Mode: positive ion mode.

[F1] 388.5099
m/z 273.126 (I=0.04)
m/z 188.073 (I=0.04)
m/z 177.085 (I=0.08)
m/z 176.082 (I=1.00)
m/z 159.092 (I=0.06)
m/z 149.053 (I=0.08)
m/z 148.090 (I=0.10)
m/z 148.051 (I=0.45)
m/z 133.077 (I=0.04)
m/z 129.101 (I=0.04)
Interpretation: Unknown. Elutes at 178 s.

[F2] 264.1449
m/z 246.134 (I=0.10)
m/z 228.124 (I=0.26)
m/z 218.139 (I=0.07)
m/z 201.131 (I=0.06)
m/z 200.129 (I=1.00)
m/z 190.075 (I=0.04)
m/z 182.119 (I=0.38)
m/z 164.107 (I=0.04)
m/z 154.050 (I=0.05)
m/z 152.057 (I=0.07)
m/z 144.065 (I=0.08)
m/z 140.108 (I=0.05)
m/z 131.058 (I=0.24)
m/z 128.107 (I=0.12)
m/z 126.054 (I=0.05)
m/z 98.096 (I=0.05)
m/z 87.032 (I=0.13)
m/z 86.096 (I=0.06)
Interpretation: C11H22NO6+; most likely C11H21NO6 as [M+H]+. No structure assigned. Elutes at 24 s.
Candidates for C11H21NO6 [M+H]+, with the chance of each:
  CC(C)CC(NCC(=O)C(O)C(O)CO)C(=O)O (19%)
  CC(C)CC(NCC1(O)OCC(O)C1O)C(=O)O (in silico) (16%)
  not listed (65%)
Peaks:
  246.134 C11H20NO5+ (H2O lost)
  228.124 C11H18NO4+ (2 H2O lost)
  218.139 C10H20NO4+ (CH2O2 lost)
  200.129 C10H18NO3+ (CH2O2 + H2O lost)
  144.065 C6H10NO3+
  140.108 C8H14NO+
  128.107 C7H14NO+
  98.096 C6H12N+
  86.096 C5H12N+

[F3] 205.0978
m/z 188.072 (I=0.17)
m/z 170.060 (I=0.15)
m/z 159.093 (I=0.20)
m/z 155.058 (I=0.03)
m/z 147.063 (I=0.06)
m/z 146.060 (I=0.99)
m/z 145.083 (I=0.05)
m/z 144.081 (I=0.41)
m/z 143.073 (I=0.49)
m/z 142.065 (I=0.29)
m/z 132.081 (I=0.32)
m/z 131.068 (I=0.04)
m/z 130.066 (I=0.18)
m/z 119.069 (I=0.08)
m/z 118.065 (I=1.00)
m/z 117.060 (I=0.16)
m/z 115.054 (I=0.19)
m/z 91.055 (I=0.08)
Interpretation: Neutral formula C11H12N2O2 ([M+H]+); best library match Tryptophan, SMILES NC(Cc1c[nH]c2ccccc12)C(=O)O. Class: Organoheterocyclic compounds / Indoles and derivatives. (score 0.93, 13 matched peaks). Elutes at 54 s.
Peaks:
  188.072 C11H10NO2+ (NH3 lost)
  170.060 C11H8NO+ (H2O + NH3 lost)
  159.093 C10H11N2+ tryptophan immonium
  146.060 C9H8NO+ (C2H5NO lost)
  144.081 C10H10N+ (CH3NO2 lost)
  143.073 C10H9N+•
  142.065 C10H8N+ (CH5NO2 lost)
  132.081 C9H10N+ (C2H3NO2 lost)
  130.066 C9H8N+ indolylmethyl (quinolinium)
  118.065 C8H8N+ (C3H5NO2 lost)
  115.054 C9H7+ (C2H6N2O2 lost)
  91.055 C7H7+

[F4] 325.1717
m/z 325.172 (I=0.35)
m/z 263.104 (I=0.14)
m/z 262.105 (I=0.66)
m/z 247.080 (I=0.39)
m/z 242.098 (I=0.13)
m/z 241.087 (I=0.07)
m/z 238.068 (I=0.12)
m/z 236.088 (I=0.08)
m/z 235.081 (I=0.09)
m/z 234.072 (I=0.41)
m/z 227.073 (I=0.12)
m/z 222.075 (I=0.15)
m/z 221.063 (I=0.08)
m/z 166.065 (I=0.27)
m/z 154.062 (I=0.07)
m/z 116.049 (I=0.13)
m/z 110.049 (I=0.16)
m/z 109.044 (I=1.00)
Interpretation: [M+H]+, C20H21FN2O, N#Cc1ccc2c(c1)COC2(CCCN(C)C)c1ccc(F)cc1, Citalopram [level 2]. Belongs to Benzenoids / Benzene and substituted derivatives. Elutes at 251 s.
Peaks:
  325.172 C20H22FN2O+ (precursor)
  247.080 C17H10FN+•
  242.098 C15H13FNO+ (C5H9N lost)
  236.088 C16H11FN+ (C4H11NO lost)
  166.065 C12H8N+
  116.049 C8H6N+
  109.044 C7H6F+ fluorobenzyl

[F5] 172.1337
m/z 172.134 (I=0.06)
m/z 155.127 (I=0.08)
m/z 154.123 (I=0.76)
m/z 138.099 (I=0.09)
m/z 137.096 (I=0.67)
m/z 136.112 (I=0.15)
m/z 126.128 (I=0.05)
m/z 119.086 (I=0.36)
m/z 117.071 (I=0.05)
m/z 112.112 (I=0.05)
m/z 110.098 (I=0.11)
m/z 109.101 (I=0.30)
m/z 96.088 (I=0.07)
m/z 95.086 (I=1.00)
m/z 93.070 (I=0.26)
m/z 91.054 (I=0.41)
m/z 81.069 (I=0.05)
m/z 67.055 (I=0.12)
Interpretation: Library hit: gabapentin; C9H17NO2; [M+H]+; NCC1(CC(=O)O)CCCCC1. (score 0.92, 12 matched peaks). Elutes at 65 s.
Peaks:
  172.134 C9H18NO2+ (precursor)
  154.123 C9H16NO+ (H2O lost)
  137.096 C9H13O+ (H2O + NH3 lost)
  136.112 C9H14N+ (2 H2O lost)
  126.128 C8H16N+ (CH2O2 lost)
  119.086 C9H11+ (2 H2O + NH3 lost)
  112.112 C7H14N+ (C2H4O2 lost)
  109.101 C8H13+ (CH5NO2 lost)
  95.086 C7H11+ (C2H7NO2 lost)
  93.070 C7H9+ (C2H9NO2 lost)
  91.054 C7H7+ (C2H11NO2 lost)
  81.069 C6H9+ (C3H9NO2 lost)

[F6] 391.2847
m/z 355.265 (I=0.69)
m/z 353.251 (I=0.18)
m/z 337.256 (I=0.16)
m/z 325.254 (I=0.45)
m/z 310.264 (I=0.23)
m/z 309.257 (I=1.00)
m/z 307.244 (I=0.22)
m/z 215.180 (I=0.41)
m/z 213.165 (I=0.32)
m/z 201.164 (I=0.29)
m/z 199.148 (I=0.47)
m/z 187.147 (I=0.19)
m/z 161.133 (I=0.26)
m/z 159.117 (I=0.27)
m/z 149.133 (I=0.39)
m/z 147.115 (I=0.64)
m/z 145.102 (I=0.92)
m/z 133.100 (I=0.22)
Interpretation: Formula C24H38O4, ion [M+H]+. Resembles 12-Ketolithocholic acid (CC(CCC(=O)O)C1CCC2C3CCC4CC(O)CCC4(C)C3CC(=O)C12C) but not peak for peak; possibly an isomer. Elutes at 341 s.
Peaks:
  355.265 C24H35O2+ (2 H2O lost)
  309.257 C23H33+ (CH6O4 lost)
  215.180 C16H23+
  213.165 C16H21+
  201.164 C15H21+
  199.148 C15H19+
  187.147 C14H19+
  161.133 C12H17+
  159.117 C12H15+
  149.133 C11H17+
  145.102 C11H13+
  133.100 C10H13+

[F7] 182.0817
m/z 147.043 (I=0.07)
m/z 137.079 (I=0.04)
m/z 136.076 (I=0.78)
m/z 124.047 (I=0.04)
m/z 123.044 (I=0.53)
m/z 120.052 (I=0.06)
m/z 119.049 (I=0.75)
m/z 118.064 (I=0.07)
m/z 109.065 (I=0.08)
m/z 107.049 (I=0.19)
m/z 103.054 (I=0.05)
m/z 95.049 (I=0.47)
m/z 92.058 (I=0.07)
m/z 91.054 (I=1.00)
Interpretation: [M+H]+, C9H11NO3, NC(Cc1ccc(O)cc1)C(=O)O, Tyrosine [level 2]. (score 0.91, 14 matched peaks). Elutes at 20 s.
Peaks:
  147.043 C9H7O2+ (H2O + NH3 lost)
  136.076 C8H10NO+ tyrosine immonium
  123.044 C7H7O2+ (C2H5NO lost)
  119.049 C8H7O+ (CH5NO2 lost)
  118.064 C8H8N+ (CH2O2 + H2O lost)
  109.065 C7H9O+ (C2H3NO2 lost)
  107.049 C7H7O+ hydroxybenzyl
  103.054 C8H7+ (CH5NO3 lost)
  95.049 C6H7O+ (C3H5NO2 lost)
  91.054 C7H7+ benzyl/tropylium

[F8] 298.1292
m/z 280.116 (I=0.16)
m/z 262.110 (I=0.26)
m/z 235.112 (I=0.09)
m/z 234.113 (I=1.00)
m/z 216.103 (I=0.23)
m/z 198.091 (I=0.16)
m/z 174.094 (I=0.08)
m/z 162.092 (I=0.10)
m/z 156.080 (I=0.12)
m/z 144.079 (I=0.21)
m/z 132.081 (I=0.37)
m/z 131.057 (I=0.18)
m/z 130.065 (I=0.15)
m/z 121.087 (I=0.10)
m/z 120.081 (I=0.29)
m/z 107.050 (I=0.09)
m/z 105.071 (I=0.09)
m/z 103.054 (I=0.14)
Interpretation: C14H20NO6+; most likely C14H19NO6 as [M+H]+. No structure assigned. Likely class: Carboxylic acids and derivatives. Elutes at 33 s.
Candidates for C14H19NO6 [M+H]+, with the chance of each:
  O=C(O)C(Cc1ccccc1)NCC1(O)OCC(O)C1O (28%)
  O=CC(NC(Cc1ccccc1)C(=O)O)C(O)C(O)CO (in silico) (5%)
  O=C(O)C(Cc1ccccc1)N=CC(O)C(O)C(O)CO (in silico) (3%)
  not listed (64%)
Peaks:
  234.113 C13H16NO3+ (CH2O2 + H2O lost)
  216.103 C13H14NO2+ (CH6O4 lost)
  198.091 C13H12NO+
  162.092 C10H12NO+
  156.080 C11H10N+
  132.081 C9H10N+
  130.065 C9H8N+
  120.081 C8H10N+
  107.050 C7H7O+
  103.054 C8H7+

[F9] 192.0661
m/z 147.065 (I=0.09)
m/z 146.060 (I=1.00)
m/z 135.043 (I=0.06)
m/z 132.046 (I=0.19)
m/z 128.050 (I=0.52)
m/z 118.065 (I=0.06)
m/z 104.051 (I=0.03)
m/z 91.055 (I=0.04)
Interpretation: Level 2: (2-oxo-2,3-dihydro-1H-indol-3-yl)acetic acid | C10H9NO3 | [M+H]+ | O=C(O)CC1C(=O)Nc2ccccc21 Alternative with the same formula: 2-oxo-1,2,3,4-tetrahydroquinoline-4-carboxylic acid (O=C1CC(C(=O)O)c2ccccc2N1). (Organoheterocyclic compounds > Indoles and derivatives). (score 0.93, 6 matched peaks). Elutes at 154 s.
Peaks:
  146.060 C9H8NO+ (CH2O2 lost)
  128.050 C9H6N+ (CH2O2 + H2O lost)
  118.065 C8H8N+ (C2H2O3 lost)
  91.055 C7H7+

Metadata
Organism: Homo sapiens
Instrument: impact
Clinical group: ulcerative colitis
Treatment: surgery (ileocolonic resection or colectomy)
Material: feces
Study: SEED Grants - IBD Fecal
